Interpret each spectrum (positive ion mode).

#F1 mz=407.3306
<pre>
81.0700 ... 0.066 [C6H9+]
93.0700 ... 0.064 [C7H9+]
95.0854 ... 0.145 [C7H11+]
105.0697 ... 0.067 [C8H9+]
107.0853 ... 0.197 [C8H11+]
109.1010 ... 0.137 [C8H13+]
119.0854 ... 0.122 [C9H11+]
121.1012 ... 0.139 [C9H13+]
131.0853 ... 0.065 [C10H11+]
133.1010 ... 0.135 [C10H13+]
135.1166 ... 0.098 [C10H15+]
145.1012 ... 0.142 [C11H13+]
147.1165 ... 0.126 [C11H15+]
149.1325 ... 0.159 [C11H17+]
159.1165 ... 0.205 [C12H15+]
161.1323 ... 0.100 [C12H17+]
163.1480 ... 0.126 [C12H19+]
173.1321 ... 0.139 [C13H17+]
175.1481 ... 0.119 [C13H19+]
177.1636 ... 0.194 [C13H21+]
187.1477 ... 0.240 [C14H19+]
189.1638 ... 0.095 [C14H21+]
191.1430 ... 0.047 [C13H19O+]
191.1790 ... 0.058 [C14H23+]
199.1477 ... 0.073 [C15H19+]
201.1634 ... 0.521 [C15H21+]
202.1674 ... 0.043
203.1792 ... 0.176 [C15H23+]
205.1585 ... 0.085 [C14H21O+]
213.1632 ... 0.043 [C16H21+]
215.1793 ... 0.237 [C16H23+]
217.1581 ... 0.044 [C15H21O+]
231.1743 ... 0.047 [C16H23O+]
360.3235 ... 0.193
361.3268 ... 0.092
407.3304 ... 1.000 [precursor]
</pre>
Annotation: Composition C29H43O+; not identified further. Retention time: 8.4 min.

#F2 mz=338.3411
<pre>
55.0547 ... 0.219 [C4H7+]
57.0703 ... 0.489 [C4H9+]
67.0546 ... 0.216 [C5H7+]
69.0702 ... 0.600 [C5H9+]
71.0859 ... 0.353 [C5H11+]
81.0700 ... 0.514 [C6H9+]
83.0857 ... 0.778 [C6H11+]
85.1012 ... 0.175 [C6H13+]
86.0602 ... 0.062 [C4H8NO+]
93.0700 ... 0.141 [C7H9+]
95.0855 ... 0.506 [C7H11+]
97.0648 ... 0.150 [C6H9O+]
97.1011 ... 0.612 [C7H13+]
100.0758 ... 0.202 [C5H10NO+]
107.0855 ... 0.169 [C8H11+]
109.1012 ... 0.499 [C8H13+]
111.0804 ... 0.154 [C7H11O+]
111.1168 ... 0.345 [C8H15+]
114.0911 ... 0.286 [C6H12NO+]
121.1011 ... 0.320 [C9H13+]
123.1173 ... 0.119 [C9H15+]
125.0962 ... 0.181 [C8H13O+]
125.1324 ... 0.054 [C9H17+]
128.1069 ... 0.070 [C7H14NO+]
135.1168 ... 0.339 [C10H15+]
137.1327 ... 0.077 [C10H17+]
142.1226 ... 0.081 [C8H16NO+]
149.1326 ... 0.283 [C11H17+]
156.1384 ... 0.054 [C9H18NO+]
163.1479 ... 0.130 [C12H19+]
174.9898 ... 0.052
189.0052 ... 0.054
279.2312 ... 0.297
303.3053 ... 0.271 [C22H39+]
321.3146 ... 0.379 [C22H41O+]
338.3414 ... 1.000 [precursor]
</pre>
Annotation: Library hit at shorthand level: FA 22:1 amide | C22H43NO | [M+H]+. The chain is known only by its carbons and double bonds. Compound class: fatty acid amide. Retention time: 8.4 min.

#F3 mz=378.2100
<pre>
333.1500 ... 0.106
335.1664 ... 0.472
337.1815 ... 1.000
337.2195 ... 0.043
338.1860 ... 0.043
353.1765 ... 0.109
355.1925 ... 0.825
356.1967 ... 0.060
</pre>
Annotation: No confident match or formula. Retention time: 8.4 min.

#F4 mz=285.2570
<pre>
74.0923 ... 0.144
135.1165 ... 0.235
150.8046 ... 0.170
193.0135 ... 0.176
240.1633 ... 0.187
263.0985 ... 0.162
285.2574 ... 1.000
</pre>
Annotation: No confident match or formula. Retention time: 8.5 min.

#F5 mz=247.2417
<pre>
57.0703 ... 1.000 [C4H9+]
67.0545 ... 0.112 [C5H7+]
79.0546 ... 0.071 [C6H7+]
81.0700 ... 0.247 [C6H9+]
93.0699 ... 0.267 [C7H9+]
95.0855 ... 0.345 [C7H11+]
107.0854 ... 0.228 [C8H11+]
109.1012 ... 0.113 [C8H13+]
121.1012 ... 0.353 [C9H13+]
123.1169 ... 0.066 [C9H15+]
124.0867 ... 0.995
135.1170 ... 0.412 [C10H15+]
149.0233 ... 0.252
149.1324 ... 0.334 [C11H17+]
163.1482 ... 0.283 [C12H19+]
165.1631 ... 0.063 [C12H21+]
177.1629 ... 0.084 [C13H21+]
191.1786 ... 0.103 [C14H23+]
225.0419 ... 0.103
247.2422 ... 0.965 [precursor]
</pre>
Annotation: Composition C18H31+; not identified further. Retention time: 8.6 min.
Structure candidates, most likely first: octadeca-7,9,12-trien-6-ol, CCCCCC=CCC=CC=CC(O)CCCCC as [M+H-H2O]+, p=16%; octadeca-9,12,15-trien-8-ol, CCC=CCC=CCC=CC(O)CCCCCCC as [M+H-H2O]+, p=8%; octadeca-3,6,9,12-tetraene, CCC=CCC=CCC=CCC=CCCCCC as [M+H]+, p=6%; none of these, p=70%

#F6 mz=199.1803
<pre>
69.0305 ... 0.046
72.0447 ... 0.077 [C3H6NO+]
74.0966 ... 1.000 [C4H12N+]
86.0887 ... 0.054
91.0543 ... 0.365 [C7H7+]
100.0757 ... 0.287 [C5H10NO+]
111.8955 ... 0.054
115.9643 ... 0.182
116.9614 ... 0.051
117.9596 ... 0.314
134.9724 ... 0.047
137.0904 ... 0.051
158.1544 ... 0.234 [C9H20NO+]
199.1805 ... 0.248 [precursor]
</pre>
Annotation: C11H23N2O+; most likely C11H22N2O as [M+H]+. No structure assigned. Likely class: Organic carbonic acids and derivatives. Retention time: 8.7 min.
Structure candidates for C11H22N2O [M+H]+, most likely first: 3-cyclohexyl-1,1-diethylurea, CCN(CC)C(=O)NC1CCCCC1, p=38%; none of these, p=62%

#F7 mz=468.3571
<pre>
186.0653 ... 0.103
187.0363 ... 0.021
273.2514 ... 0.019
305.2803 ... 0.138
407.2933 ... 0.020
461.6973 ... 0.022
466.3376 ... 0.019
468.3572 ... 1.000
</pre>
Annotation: Unknown. Retention time: 8.8 min.

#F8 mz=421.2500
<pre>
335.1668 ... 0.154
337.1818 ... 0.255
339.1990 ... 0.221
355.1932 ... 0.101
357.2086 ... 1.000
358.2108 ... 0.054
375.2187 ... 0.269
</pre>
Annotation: Not annotated. Retention time: 8.9 min.

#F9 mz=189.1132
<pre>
107.0601 ... 0.058 [C6H7N2+]
136.9071 ... 0.033
148.0870 ... 0.295 [C8H10N3+]
149.0232 ... 0.060
157.9417 ... 0.038
170.0439 ... 0.038
172.0870 ... 0.164 [C10H10N3+]
189.1139 ... 1.000 [precursor]
</pre>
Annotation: Composition C10H13N4+; not identified further. Retention time: 9.0 min.

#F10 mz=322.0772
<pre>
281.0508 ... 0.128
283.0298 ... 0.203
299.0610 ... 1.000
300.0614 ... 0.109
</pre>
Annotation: No confident match or formula. Retention time: 9.0 min.

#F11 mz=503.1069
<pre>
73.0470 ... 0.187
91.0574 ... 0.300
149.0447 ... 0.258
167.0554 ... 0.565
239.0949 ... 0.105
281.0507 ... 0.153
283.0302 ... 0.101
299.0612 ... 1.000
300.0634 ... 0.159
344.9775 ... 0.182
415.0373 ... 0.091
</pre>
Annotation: Unknown. Retention time: 9.0 min.

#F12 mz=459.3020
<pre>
57.0704 ... 0.144 [C4H9+]
235.0518 ... 0.559 [C12H12O3P+]
291.1142 ... 0.597 [C16H20O3P+]
292.1179 ... 0.047
347.1771 ... 1.000 [C20H28O3P+]
348.1801 ... 0.093
403.2389 ... 0.120 [C24H36O3P+]
</pre>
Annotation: C28H44O3P+; most likely C28H43O3P as [M+H]+. No structure assigned. Likely class: Benzene and substituted derivatives. Retention time: 9.1 min.
Structure candidates for C28H43O3P [M+H]+, most likely first: bis(2,4-ditert-butylphenyl) hydrogen phosphite, CC(C)(C)c1ccc(OP(O)Oc2ccc(C(C)(C)C)cc2C(C)(C)C)c(C(C)(C)C)c1, p=49%; bis(3,5-ditert-butylphenyl) hydrogen phosphite, CC(C)(C)c1cc(OP(O)Oc2cc(C(C)(C)C)cc(C(C)(C)C)c2)cc(C(C)(C)C)c1, p=3%; bis(3,4-ditert-butylphenyl) hydrogen phosphite, CC(C)(C)c1ccc(OP(O)Oc2ccc(C(C)(C)C)c(C(C)(C)C)c2)cc1C(C)(C)C, p=3%; none of these, p=45%

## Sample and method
Species: Mus musculus
Instrument: Q Exactive
Sleep: sleep deprivation
Strain: C57BL/6N
Method: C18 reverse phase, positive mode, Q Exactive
Material: stool
Extract: methanol-water (1:1)
Time: post stress
Treatment: MV
Latitude and longitude as deposited: 42.06 N, 87.67 W
Data set: ONR Primary - Stool
Tags: sleep, GNPS, ONR, Stool, Metabolomics
